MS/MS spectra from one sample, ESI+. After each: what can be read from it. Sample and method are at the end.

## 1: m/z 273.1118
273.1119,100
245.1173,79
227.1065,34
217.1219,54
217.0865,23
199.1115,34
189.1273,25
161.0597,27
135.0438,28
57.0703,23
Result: Composition C16H17O4+; not identified further. Confidence 1.00. Retention 7.1 min.
Peak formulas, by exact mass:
  57.0703: C4H9+
  135.0438: C8H7O2+
  161.0597: C10H9O2+
  189.1273: C13H17O+ (C3O3 lost)
  199.1115: C14H15O+ (C2H2O3 lost)
  217.0865: C13H13O3+ (C3H4O lost)
  217.1219: C14H17O2+ (C2O2 lost)
  227.1065: C15H15O2+ (CH2O2 lost)
  245.1173: C15H17O3+ (CO lost)
  273.1119: C16H17O4+ precursor

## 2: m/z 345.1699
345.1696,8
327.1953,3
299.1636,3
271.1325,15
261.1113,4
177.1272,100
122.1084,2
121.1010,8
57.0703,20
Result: Tentative composition C20H25O5+. Confidence 0.85. Retention 7.2 min.
Peak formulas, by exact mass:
  57.0703: C4H9+
  121.1010: C9H13+
  177.1272: C12H17O+
  271.1325: C17H19O3+ (C3H6O2 lost)
  345.1696: C20H25O5+ precursor

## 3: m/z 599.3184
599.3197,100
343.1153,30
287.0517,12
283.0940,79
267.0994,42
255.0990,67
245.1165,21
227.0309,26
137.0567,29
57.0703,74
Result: C32H48NaO9+; most likely C32H48O9 as [M+Na]+. No structure assigned. Confidence 0.95. Retention 7.4 min.
Peak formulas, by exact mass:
  57.0703: C4H9+
  137.0567: C6H10NaO2+
  227.0309: C11H8NaO4+
  245.1165: C15H17O3+
  255.0990: C14H16NaO3+
  267.0994: C15H16NaO3+
  283.0940: C15H16NaO4+
  287.0517: C13H12NaO6+
  343.1153: C17H20NaO6+
  599.3197: C32H48NaO9+ precursor

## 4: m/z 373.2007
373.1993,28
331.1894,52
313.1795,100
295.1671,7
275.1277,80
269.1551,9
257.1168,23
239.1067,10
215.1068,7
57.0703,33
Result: Composition C22H29O5+; not identified further. Confidence 0.99. Retention 7.5 min.
Peak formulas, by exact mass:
  57.0703: C4H9+
  215.1068: C14H15O2+
  239.1067: C16H15O2+
  257.1168: C16H17O3+
  275.1277: C16H19O4+ (C6H10O lost)
  313.1795: C20H25O3+ (C2H4O2 lost)
  331.1894: C20H27O4+ (C2H2O lost)
  373.1993: C22H29O5+ precursor

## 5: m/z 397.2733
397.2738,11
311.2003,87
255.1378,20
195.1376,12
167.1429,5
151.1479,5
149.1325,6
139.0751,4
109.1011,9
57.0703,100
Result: Composition C26H37O3+; not identified further. Confidence 0.96. Retention 7.6 min.
Peak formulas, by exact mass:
  57.0703: C4H9+
  109.1011: C8H13+
  139.0751: C8H11O2+
  149.1325: C11H17+
  151.1479: C11H19+
  167.1429: C11H19O+
  195.1376: C12H19O2+
  255.1378: C17H19O2+
  311.2003: C21H27O2+ (C5H10O lost)
  397.2738: C26H37O3+ precursor

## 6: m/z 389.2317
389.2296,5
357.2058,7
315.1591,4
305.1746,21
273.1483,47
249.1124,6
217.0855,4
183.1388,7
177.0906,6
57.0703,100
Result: Composition C23H33O5+; not identified further. Confidence 0.96. Retention 7.1 min.
Peak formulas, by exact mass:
  57.0703: C4H9+
  177.0906: C11H13O2+
  183.1388: C11H19O2+
  217.0855: C13H13O3+
  249.1124: C14H17O4+
  273.1483: C17H21O3+
  305.1746: C18H25O4+ (C5H8O lost)
  315.1591: C19H23O4+ (C4H10O lost)
  357.2058: C22H29O4+ (CH4O lost)
  389.2296: C23H33O5+ precursor

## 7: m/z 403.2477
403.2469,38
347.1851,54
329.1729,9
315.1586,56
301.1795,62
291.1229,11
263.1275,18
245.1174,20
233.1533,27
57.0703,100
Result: C24H35O5+; most likely C24H34O5 as [M+H]+. No structure assigned. Confidence 0.87. Retention 7.5 min.
Peak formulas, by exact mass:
  57.0703: C4H9+
  233.1533: C15H21O2+
  245.1174: C15H17O3+
  263.1275: C15H19O4+
  291.1229: C16H19O5+
  301.1795: C19H25O3+
  315.1586: C19H23O4+ (C5H12O lost)
  347.1851: C20H27O5+ (C4H8 lost)
  403.2469: C24H35O5+ precursor

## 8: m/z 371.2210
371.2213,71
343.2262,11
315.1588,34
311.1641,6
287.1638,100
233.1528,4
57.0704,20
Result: Tentative composition C23H31O4+. Confidence 0.57. Retention 7.1 min.
Peak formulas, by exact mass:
  57.0704: C4H9+
  287.1638: C18H23O3+ (C5H8O lost)
  311.1641: C20H23O3+ (C3H8O lost)
  315.1588: C19H23O4+ (C4H8 lost)
  343.2262: C22H31O3+ (CO lost)
  371.2213: C23H31O4+ precursor

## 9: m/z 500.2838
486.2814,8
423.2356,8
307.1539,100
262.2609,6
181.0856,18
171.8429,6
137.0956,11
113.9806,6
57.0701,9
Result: Formula C24H36F3N5O3 ([M+H]+), rings plus double bonds: 8. No structure assigned. Retention 7.2 min.
Peak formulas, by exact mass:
  57.0701: C4H9+
  137.0956: C9H13O+
  181.0856: C10H13O3+
  262.2609: C12H32N5O+
  307.1539: C18H20F3N+•
  423.2356: C22H30F3N4O+ (C2H7NO2 lost)

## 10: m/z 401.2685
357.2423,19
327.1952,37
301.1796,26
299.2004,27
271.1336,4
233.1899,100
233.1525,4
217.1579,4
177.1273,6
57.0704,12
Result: C25H37O4+; most likely C25H36O4 as [M+H]+. No structure assigned. Confidence 0.87. Retention 7.1 min.
Peak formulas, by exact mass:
  57.0704: C4H9+
  177.1273: C12H17O+
  233.1899: C16H25O+
  299.2004: C20H27O2+
  301.1796: C19H25O3+
  327.1952: C21H27O3+ (C4H10O lost)
  357.2423: C23H33O3+ (C2H4O lost)

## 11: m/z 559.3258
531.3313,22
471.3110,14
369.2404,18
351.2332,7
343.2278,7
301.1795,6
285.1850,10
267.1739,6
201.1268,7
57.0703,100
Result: Composition C32H47O8+; not identified further. Confidence 0.97. Retention 7.5 min.
Peak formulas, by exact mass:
  57.0703: C4H9+
  201.1268: C14H17O+
  267.1739: C19H23O+
  285.1850: C19H25O2+
  301.1795: C19H25O3+
  471.3110: C29H43O5+ (C3H4O3 lost)
  531.3313: C31H47O7+ (CO lost)

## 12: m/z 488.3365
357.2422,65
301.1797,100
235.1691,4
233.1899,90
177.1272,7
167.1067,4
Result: Tentative composition C29H46NO5+. Likely class: Benzene and substituted derivatives. Confidence 0.90. Retention 7.1 min.
Peak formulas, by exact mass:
  177.1272: C12H17O+
  233.1899: C16H25O+
  301.1797: C19H25O3+
  357.2422: C23H33O3+

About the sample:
Source given for the study: environmental samples
Instrument: Q Exactive
Method: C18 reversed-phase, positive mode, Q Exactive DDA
Data set: Earth Microbiome Project - EMP500 - Metabolomics v2 - Q-Exactive
